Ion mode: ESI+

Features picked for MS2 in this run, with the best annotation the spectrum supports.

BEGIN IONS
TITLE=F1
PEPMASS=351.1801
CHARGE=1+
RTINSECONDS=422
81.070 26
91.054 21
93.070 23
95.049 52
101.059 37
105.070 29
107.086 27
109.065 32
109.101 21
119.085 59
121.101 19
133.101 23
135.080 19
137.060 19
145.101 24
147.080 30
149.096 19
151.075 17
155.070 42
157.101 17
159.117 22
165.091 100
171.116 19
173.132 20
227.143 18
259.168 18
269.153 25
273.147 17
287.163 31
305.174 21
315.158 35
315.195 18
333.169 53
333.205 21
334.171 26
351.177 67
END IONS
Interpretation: No annotation.

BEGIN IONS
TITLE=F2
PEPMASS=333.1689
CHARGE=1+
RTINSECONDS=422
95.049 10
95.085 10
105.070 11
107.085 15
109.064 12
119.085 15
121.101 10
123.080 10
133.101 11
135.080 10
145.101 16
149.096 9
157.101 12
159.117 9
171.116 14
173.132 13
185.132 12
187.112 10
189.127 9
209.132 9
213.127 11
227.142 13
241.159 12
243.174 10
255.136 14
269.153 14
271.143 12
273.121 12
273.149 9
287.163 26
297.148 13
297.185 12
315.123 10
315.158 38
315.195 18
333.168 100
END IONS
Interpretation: The ion is C19H25O5+.

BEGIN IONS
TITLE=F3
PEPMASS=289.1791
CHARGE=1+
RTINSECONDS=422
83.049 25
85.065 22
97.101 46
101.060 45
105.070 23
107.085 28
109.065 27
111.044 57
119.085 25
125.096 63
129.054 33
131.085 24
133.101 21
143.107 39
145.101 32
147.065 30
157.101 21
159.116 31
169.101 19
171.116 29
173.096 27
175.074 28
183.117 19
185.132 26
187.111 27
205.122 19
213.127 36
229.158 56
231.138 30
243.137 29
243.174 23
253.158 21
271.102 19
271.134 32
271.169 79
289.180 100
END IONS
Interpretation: The ion is C18H25O3+.

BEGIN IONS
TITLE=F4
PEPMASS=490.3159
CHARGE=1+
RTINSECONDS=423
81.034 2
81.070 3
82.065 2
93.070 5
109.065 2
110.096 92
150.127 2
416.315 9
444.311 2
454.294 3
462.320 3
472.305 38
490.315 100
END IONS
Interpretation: Fragment formulas: 472.305 C28H42NO5+, 110.096 C7H12N+. The ion is C28H44NO6+.

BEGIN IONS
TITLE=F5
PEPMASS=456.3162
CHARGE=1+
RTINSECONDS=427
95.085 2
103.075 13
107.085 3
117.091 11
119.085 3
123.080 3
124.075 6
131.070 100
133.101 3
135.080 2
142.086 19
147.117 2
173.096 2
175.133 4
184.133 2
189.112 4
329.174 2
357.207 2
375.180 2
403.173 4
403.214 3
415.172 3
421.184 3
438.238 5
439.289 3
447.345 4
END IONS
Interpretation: Ion C21H46NO9+, likely [M+NH4]+ of C21H42O9; structure open. Class: Organooxygen compounds.
Structure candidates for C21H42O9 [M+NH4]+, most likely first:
  CC(O)COC(C)COC(C)COC(C)COC(C)COC(C)COC(C)C(=O)O (in silico) 19%
  CC(O)COC(C)COC(C)COC(C)COC(C)COC(C)COCCC(=O)O 8%
  other 73%

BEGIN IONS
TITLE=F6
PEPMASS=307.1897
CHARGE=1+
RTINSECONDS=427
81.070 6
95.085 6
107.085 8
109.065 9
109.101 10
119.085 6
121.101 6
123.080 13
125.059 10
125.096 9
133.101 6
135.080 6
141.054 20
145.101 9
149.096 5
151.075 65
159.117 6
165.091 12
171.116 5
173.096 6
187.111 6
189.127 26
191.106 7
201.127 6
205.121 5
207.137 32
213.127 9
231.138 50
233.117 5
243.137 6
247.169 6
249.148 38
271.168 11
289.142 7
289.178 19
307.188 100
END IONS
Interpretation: The ion is C18H27O4+.

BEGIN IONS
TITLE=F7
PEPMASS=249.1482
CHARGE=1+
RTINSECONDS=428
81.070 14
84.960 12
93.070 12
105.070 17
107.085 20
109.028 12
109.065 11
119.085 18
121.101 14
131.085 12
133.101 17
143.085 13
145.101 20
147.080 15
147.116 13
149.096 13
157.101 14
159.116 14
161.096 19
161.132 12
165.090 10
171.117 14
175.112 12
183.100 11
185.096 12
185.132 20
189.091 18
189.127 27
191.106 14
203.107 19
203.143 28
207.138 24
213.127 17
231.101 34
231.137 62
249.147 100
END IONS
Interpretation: Fragment formulas: 231.137 C15H19O2+, 207.138 C13H19O2+, 203.143 C14H19O+, 189.127 C13H17O+. The ion is C15H21O3+. Class: Prenol lipids. May be an in-source fragment of F6.

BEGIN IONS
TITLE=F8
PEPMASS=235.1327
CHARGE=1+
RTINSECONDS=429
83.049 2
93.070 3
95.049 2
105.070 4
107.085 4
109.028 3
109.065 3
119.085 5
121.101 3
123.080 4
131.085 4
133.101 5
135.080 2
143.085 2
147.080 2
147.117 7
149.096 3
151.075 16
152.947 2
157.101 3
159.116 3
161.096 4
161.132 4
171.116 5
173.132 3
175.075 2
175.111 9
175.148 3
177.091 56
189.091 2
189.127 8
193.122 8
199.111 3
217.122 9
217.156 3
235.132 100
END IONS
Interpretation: Assigned ions: 217.122 C14H17O2+, 177.091 C11H13O2+, 175.111 C12H15O+, 151.075 C9H11O2+. The ion is C14H19O3+.

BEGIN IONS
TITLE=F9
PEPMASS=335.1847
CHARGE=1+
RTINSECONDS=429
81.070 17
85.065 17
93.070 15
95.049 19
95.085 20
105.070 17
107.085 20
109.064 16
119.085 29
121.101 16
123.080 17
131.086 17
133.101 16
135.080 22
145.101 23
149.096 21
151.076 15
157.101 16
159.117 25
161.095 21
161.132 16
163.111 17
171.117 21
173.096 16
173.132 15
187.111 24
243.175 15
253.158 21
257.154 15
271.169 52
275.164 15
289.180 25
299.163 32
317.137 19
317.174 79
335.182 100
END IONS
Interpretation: Unassigned.

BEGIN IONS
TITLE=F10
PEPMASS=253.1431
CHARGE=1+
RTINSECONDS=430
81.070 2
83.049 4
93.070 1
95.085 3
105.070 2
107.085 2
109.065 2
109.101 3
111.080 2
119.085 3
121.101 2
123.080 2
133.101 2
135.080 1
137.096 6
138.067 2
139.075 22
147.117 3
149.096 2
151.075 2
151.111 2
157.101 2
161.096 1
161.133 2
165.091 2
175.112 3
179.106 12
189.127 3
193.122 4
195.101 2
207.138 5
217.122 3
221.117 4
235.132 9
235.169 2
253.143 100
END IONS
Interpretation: Assigned ions: 235.132 C14H19O3+, 179.106 C11H15O2+, 139.075 C8H11O2+. Ion C14H21O4+, likely [M+H]+ of C14H20O4; structure open.

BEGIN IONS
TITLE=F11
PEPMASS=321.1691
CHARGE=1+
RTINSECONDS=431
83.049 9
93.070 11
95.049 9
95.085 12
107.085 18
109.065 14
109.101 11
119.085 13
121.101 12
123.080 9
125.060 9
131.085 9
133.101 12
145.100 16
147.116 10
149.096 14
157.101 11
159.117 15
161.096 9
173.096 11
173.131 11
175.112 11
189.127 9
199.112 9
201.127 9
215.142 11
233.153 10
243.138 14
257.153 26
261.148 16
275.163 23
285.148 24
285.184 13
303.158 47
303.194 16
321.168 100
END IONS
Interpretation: Fragment formulas: 303.158 C18H23O4+, 285.148 C18H21O3+, 275.163 C17H23O3+, 261.148 C16H21O3+, 257.153 C17H21O2+, 107.085 C8H11+. Ion C18H25O5+, likely [M+H]+ of C18H24O5; structure open.

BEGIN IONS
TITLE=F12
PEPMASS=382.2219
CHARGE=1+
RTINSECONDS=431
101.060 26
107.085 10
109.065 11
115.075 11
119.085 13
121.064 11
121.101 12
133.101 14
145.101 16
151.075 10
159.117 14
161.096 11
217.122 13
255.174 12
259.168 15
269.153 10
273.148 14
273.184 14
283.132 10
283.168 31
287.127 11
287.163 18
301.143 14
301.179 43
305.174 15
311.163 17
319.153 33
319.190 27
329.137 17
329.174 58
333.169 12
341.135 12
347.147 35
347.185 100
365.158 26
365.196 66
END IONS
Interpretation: Main product ions: 365.196 C20H29O6+, 347.185 C20H27O5+, 329.174 C20H25O4+, 319.153 C18H23O5+, 301.179 C19H25O3+, 283.168 C19H23O2+. Ion C20H32NO6+, likely [M+NH4]+ of C20H28O6; structure open.

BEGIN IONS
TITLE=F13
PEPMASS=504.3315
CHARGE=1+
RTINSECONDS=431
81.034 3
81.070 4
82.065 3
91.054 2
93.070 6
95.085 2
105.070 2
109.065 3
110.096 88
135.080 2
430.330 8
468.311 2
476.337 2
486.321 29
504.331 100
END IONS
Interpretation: Peaks explained: 486.321 C29H44NO5+, 110.096 C7H12N+. The ion is C29H46NO6+.

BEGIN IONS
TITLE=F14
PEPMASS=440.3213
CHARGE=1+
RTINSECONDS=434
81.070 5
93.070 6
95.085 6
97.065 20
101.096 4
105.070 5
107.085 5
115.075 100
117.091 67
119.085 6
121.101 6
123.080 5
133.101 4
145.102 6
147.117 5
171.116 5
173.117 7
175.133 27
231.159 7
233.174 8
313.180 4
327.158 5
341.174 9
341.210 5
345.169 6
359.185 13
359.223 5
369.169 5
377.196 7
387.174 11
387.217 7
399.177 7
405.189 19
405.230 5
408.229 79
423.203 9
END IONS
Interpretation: Fragment formulas: 117.091 C6H13O2+, 115.075 C6H11O2+. Ion C21H46NO8+, likely [M+NH4]+ of C21H42O8; structure open.

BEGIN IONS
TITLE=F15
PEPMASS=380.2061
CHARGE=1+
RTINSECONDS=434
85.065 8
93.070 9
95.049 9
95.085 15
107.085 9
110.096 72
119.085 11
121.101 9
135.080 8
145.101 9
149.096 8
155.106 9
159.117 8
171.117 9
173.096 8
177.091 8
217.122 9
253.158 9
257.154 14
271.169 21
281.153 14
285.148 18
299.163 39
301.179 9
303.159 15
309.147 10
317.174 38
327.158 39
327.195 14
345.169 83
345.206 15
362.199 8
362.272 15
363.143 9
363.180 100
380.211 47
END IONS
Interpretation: Peaks explained: 363.180 C20H27O6+, 345.169 C20H25O5+, 327.158 C20H23O4+, 317.174 C19H25O4+, 299.163 C19H23O3+, 271.169 C18H23O2+. The ion is C20H30NO6+.

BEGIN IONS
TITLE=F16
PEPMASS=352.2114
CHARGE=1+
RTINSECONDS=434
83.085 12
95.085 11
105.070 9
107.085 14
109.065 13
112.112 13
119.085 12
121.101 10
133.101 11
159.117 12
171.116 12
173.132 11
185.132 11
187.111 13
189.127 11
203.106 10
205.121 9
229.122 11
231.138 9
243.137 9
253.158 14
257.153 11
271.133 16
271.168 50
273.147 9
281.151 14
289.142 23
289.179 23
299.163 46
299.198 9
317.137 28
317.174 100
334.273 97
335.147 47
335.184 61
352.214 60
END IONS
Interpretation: Fragment formulas: 335.184 C19H27O5+, 317.174 C19H25O4+. Ion C19H30NO5+, likely [M+NH4]+ of C19H26O5; structure open.

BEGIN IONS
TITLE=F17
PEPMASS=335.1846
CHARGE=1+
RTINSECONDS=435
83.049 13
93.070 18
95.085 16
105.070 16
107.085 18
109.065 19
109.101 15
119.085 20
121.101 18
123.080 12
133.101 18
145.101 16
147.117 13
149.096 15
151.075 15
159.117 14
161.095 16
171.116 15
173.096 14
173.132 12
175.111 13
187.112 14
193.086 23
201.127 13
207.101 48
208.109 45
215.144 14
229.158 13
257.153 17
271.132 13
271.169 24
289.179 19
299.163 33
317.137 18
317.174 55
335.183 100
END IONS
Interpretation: Fragment formulas: 317.174 C19H25O4+, 207.101 C12H15O3+. The ion is C19H27O5+.

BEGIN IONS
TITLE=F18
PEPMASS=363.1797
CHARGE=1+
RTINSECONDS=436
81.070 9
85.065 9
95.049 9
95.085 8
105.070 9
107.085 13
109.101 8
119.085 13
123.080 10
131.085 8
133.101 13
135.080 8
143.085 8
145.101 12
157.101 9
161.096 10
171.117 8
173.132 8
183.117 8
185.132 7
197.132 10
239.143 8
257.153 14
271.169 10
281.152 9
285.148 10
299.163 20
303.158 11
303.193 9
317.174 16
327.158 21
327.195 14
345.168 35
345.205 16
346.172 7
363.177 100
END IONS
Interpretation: No annotation.
